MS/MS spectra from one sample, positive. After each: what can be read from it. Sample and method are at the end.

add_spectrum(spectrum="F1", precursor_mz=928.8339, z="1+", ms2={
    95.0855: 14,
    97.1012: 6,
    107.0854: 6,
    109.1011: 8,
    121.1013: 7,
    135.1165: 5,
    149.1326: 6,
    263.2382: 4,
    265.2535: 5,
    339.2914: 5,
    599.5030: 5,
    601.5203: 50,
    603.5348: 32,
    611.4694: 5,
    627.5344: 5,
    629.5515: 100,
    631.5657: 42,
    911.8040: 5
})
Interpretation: Lipid: TG 56:4 (C59H106O6, [M+NH4]+). Sum composition; the individual chains are not resolved. Observed at 13.5 min. CE 35.
Fragment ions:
- 95.0855: C7H11+
- 97.1012: C7H13+
- 107.0854: C8H11+
- 109.1011: C8H13+
- 149.1326: C11H17+
- 263.2382: C18H31O+
- 265.2535: C18H33O+
- 599.5030: C39H67O4+
- 601.5203: C39H69O4+
- 603.5348: C39H71O4+
- 627.5344: C41H71O4+
- 629.5515: C41H73O4+
- 631.5657: C41H75O4+
- 911.8040: C59H107O6+ (loss of NH3)

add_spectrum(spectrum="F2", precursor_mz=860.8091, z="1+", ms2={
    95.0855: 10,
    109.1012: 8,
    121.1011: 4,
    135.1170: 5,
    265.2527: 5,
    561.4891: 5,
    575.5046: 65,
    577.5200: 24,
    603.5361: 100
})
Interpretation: Likely formula C55H102O5 ([M+NH4]+, ion C55H106NO5+). Observed at 13.6 min. CE 35.
Fragment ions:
- 95.0855: C7H11+
- 109.1012: C8H13+
- 265.2527: C18H33O+
- 561.4891: C36H65O4+
- 575.5046: C37H67O4+
- 577.5200: C37H69O4+
- 603.5361: C39H71O4+

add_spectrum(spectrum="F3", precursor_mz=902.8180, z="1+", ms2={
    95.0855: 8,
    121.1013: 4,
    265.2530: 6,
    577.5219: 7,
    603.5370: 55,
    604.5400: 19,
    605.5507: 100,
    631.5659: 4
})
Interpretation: [M+NH4]+ of TG 54:3, C57H104O6 (rule-based lipid annotation). Observed at 13.6 min. CE 35.
Fragment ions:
- 95.0855: C7H11+
- 265.2530: C18H33O+
- 577.5219: C37H69O4+
- 603.5370: C39H71O4+
- 605.5507: C39H73O4+
- 631.5659: C41H75O4+

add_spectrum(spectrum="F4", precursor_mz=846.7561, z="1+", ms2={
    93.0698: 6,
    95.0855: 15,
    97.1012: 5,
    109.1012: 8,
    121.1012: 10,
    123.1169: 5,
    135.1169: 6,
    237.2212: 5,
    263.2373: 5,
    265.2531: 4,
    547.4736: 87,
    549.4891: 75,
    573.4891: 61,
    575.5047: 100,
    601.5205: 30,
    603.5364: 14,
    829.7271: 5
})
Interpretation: Level 3: TG 50:3 | C53H96O6 | [M+NH4]+. Observed at 13.6 min. CE 35.
Fragment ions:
- 93.0698: C7H9+
- 95.0855: C7H11+
- 97.1012: C7H13+
- 109.1012: C8H13+
- 123.1169: C9H15+
- 237.2212: C16H29O+
- 263.2373: C18H31O+
- 265.2531: C18H33O+
- 547.4736: C35H63O4+
- 549.4891: C35H65O4+
- 573.4891: C37H65O4+
- 575.5047: C37H67O4+
- 601.5205: C39H69O4+
- 603.5364: C39H71O4+
- 829.7271: C53H97O6+ (loss of NH3)

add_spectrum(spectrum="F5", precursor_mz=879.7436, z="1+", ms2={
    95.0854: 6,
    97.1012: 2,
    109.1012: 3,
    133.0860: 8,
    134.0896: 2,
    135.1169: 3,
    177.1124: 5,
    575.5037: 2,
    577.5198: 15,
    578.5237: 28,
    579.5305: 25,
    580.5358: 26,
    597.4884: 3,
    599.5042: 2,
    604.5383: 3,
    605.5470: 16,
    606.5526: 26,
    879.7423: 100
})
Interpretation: Best ion formula, uncertain: C55H100NaO6+. Observed at 13.6 min. CE 35.
Fragment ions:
- 95.0854: C7H11+
- 97.1012: C7H13+
- 109.1012: C8H13+
- 577.5198: C37H69O4+
- 579.5305: C35H72NaO4+
- 599.5042: C39H67O4+
- 605.5470: C37H74NaO4+
- 879.7423: C55H100NaO6+ precursor

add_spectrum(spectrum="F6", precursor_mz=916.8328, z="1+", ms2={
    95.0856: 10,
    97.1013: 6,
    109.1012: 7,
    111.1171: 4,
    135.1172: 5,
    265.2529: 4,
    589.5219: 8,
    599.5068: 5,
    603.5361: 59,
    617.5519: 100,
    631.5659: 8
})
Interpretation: Tentative: TG 55:3 (C58H106O6, [M+NH4]+). Observed at 13.6 min. CE 35.
Fragment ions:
- 95.0856: C7H11+
- 97.1013: C7H13+
- 109.1012: C8H13+
- 111.1171: C8H15+
- 265.2529: C18H33O+
- 589.5219: C38H69O4+
- 603.5361: C39H71O4+
- 617.5519: C40H73O4+
- 631.5659: C41H75O4+

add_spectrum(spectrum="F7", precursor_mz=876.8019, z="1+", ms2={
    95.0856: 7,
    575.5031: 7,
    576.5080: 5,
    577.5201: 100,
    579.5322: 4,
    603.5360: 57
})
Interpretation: Lipid: TG 52:2 (C55H102O6, [M+NH4]+). Observed at 13.6 min. CE 35.
Fragment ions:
- 95.0856: C7H11+
- 575.5031: C37H67O4+
- 577.5201: C37H69O4+
- 603.5360: C39H71O4+

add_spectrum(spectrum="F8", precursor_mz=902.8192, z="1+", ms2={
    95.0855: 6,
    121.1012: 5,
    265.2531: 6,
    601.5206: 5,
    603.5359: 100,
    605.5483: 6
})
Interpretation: triacylglycerol; TG 54:3; C57H104O6; [M+NH4]+. Sum composition; the individual chains are not resolved. Observed at 13.6 min. CE 35.
Fragment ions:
- 95.0855: C7H11+
- 265.2531: C18H33O+
- 601.5206: C39H69O4+
- 603.5359: C39H71O4+
- 605.5483: C39H73O4+

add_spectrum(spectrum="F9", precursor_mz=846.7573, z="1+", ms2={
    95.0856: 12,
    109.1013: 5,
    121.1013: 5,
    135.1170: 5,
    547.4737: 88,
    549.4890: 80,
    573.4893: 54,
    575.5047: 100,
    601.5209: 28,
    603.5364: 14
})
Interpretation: triacylglycerol; TG 50:3; C53H96O6; [M+NH4]+. Only the total of carbons and double bonds is known. Observed at 13.6 min. CE 35.
Fragment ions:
- 95.0856: C7H11+
- 109.1013: C8H13+
- 547.4737: C35H63O4+
- 549.4890: C35H65O4+
- 573.4893: C37H65O4+
- 575.5047: C37H67O4+
- 601.5209: C39H69O4+
- 603.5364: C39H71O4+

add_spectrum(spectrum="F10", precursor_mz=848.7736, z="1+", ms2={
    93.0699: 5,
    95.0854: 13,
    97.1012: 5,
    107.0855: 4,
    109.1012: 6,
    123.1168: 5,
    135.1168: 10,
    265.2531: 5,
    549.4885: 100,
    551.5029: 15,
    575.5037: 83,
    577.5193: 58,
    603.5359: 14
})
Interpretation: Level 3: TG 50:2 | C53H98O6 | [M+NH4]+. Sum composition; the individual chains are not resolved. Observed at 13.6 min. CE 35.
Fragment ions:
- 93.0699: C7H9+
- 95.0854: C7H11+
- 97.1012: C7H13+
- 107.0855: C8H11+
- 109.1012: C8H13+
- 123.1168: C9H15+
- 265.2531: C18H33O+
- 549.4885: C35H65O4+
- 551.5029: C35H67O4+
- 575.5037: C37H67O4+
- 577.5193: C37H69O4+
- 603.5359: C39H71O4+

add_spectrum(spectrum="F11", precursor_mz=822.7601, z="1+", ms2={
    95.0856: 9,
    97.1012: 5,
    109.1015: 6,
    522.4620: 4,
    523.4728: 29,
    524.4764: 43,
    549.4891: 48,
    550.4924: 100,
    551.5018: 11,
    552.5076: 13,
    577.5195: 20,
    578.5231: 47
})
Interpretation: Lipid: TG 48:1 (C51H96O6, [M+NH4]+). Observed at 13.6 min. CE 35.
Fragment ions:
- 95.0856: C7H11+
- 97.1012: C7H13+
- 109.1015: C8H13+
- 523.4728: C33H63O4+
- 549.4891: C35H65O4+
- 551.5018: C35H67O4+
- 577.5195: C37H69O4+

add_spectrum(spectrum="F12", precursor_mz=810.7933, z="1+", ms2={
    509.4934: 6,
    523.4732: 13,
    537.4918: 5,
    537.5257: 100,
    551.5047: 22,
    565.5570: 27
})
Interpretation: Best ion formula, uncertain: C51H104NO5+. Observed at 13.6 min. CE 35.
Fragment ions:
- 509.4934: C33H65O3+
- 537.5257: C35H69O3+
- 565.5570: C37H73O3+

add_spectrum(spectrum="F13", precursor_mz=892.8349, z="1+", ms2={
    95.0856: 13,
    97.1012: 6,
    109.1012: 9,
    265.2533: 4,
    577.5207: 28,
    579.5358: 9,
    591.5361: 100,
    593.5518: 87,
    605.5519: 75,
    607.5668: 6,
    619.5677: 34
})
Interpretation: triacylglycerol; TG 53:1; C56H106O6; [M+NH4]+. Only the total of carbons and double bonds is known. Observed at 13.6 min. CE 35.
Fragment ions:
- 95.0856: C7H11+
- 97.1012: C7H13+
- 109.1012: C8H13+
- 265.2533: C18H33O+
- 577.5207: C37H69O4+
- 579.5358: C37H71O4+
- 591.5361: C38H71O4+
- 593.5518: C38H73O4+
- 605.5519: C39H73O4+
- 607.5668: C39H75O4+
- 619.5677: C40H75O4+

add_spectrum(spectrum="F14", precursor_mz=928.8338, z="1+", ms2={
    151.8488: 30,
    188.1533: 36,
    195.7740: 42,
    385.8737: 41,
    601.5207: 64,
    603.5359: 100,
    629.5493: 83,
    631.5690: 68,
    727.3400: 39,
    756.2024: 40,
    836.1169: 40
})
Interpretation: triacylglycerol; TG 56:4; C59H106O6; [M+NH4]+. Sum composition; the individual chains are not resolved. Observed at 13.6 min. CE 35.
Fragment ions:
- 601.5207: C39H69O4+
- 603.5359: C39H71O4+
- 629.5493: C41H73O4+
- 631.5690: C41H75O4+

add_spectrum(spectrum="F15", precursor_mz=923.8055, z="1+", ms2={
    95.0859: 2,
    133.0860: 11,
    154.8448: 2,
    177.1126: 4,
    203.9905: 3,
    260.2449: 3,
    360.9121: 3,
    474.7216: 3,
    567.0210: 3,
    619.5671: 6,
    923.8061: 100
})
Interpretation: Best ion formula, uncertain: C58H108NaO6+. Observed at 13.6 min. CE 35.
Fragment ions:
- 95.0859: C7H11+
- 619.5671: C40H75O4+
- 923.8061: C58H108NaO6+ precursor

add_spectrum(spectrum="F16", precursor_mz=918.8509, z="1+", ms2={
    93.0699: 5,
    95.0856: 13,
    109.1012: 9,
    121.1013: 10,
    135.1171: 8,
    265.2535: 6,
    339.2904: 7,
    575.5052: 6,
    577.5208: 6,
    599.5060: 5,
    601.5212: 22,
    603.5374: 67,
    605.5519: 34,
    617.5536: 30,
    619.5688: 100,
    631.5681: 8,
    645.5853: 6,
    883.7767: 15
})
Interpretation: [M+NH4]+ of TG 55:2, C58H108O6 (rule-based lipid annotation). Sum composition; the individual chains are not resolved. Observed at 13.7 min. CE 35.
Fragment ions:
- 93.0699: C7H9+
- 95.0856: C7H11+
- 109.1012: C8H13+
- 265.2535: C18H33O+
- 339.2904: C21H39O3+
- 575.5052: C37H67O4+
- 577.5208: C37H69O4+
- 603.5374: C39H71O4+
- 605.5519: C39H73O4+
- 619.5688: C40H75O4+
- 631.5681: C41H75O4+

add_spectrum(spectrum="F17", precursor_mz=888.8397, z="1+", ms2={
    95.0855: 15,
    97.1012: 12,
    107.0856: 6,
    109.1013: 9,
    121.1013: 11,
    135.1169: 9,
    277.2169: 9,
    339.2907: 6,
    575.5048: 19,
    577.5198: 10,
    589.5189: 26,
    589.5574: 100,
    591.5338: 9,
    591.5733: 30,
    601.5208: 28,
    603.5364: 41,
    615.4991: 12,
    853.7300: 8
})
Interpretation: Likely formula C57H106O5 ([M+NH4]+, ion C57H110NO5+). Likely class: Glycerolipids. Observed at 13.7 min. CE 35.
Fragment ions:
- 95.0855: C7H11+
- 97.1012: C7H13+
- 107.0856: C8H11+
- 109.1013: C8H13+
- 277.2169: C18H29O2+
- 339.2907: C21H39O3+
- 575.5048: C37H67O4+
- 577.5198: C37H69O4+
- 589.5189: C38H69O4+
- 589.5574: C39H73O3+
- 591.5338: C38H71O4+
- 591.5733: C39H75O3+
- 603.5364: C39H71O4+

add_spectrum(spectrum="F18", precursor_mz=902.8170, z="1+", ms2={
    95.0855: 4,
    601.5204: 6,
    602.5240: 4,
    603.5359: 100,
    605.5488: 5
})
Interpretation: triacylglycerol; TG 54:3; C57H104O6; [M+NH4]+. Observed at 13.7 min. CE 35.
Fragment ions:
- 95.0855: C7H11+
- 601.5204: C39H69O4+
- 603.5359: C39H71O4+
- 605.5488: C39H73O4+

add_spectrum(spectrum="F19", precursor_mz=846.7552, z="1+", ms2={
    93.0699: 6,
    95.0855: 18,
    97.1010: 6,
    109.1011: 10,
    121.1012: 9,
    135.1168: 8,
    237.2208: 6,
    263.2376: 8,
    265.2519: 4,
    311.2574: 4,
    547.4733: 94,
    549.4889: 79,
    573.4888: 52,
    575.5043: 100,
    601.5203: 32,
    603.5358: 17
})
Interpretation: Level 3: TG 50:3 | C53H96O6 | [M+NH4]+. Observed at 13.7 min. CE 35.
Fragment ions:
- 93.0699: C7H9+
- 95.0855: C7H11+
- 97.1010: C7H13+
- 109.1011: C8H13+
- 237.2208: C16H29O+
- 263.2376: C18H31O+
- 265.2519: C18H33O+
- 311.2574: C19H35O3+
- 547.4733: C35H63O4+
- 549.4889: C35H65O4+
- 573.4888: C37H65O4+
- 575.5043: C37H67O4+
- 601.5203: C39H69O4+
- 603.5358: C39H71O4+

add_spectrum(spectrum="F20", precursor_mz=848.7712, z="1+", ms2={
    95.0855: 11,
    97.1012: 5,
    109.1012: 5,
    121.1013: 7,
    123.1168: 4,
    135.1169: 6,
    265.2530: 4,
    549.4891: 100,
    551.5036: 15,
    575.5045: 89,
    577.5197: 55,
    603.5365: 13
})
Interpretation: Level 3: TG 50:2 | C53H98O6 | [M+NH4]+. Observed at 13.7 min. CE 35.
Fragment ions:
- 95.0855: C7H11+
- 97.1012: C7H13+
- 109.1012: C8H13+
- 123.1168: C9H15+
- 265.2530: C18H33O+
- 549.4891: C35H65O4+
- 551.5036: C35H67O4+
- 575.5045: C37H67O4+
- 577.5197: C37H69O4+
- 603.5365: C39H71O4+

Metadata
Organism or sample type: Homo sapiens
Instrument: Obitrap ID-X Tribrid
Study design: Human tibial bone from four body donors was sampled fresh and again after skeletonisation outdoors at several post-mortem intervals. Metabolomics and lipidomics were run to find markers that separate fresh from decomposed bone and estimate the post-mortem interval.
Clinical group: deceased body donor
Decomposition stage: Fresh
Method: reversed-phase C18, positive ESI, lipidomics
Time: 2-10 days (fresh, pre-placement)
Material: tibial bone
Data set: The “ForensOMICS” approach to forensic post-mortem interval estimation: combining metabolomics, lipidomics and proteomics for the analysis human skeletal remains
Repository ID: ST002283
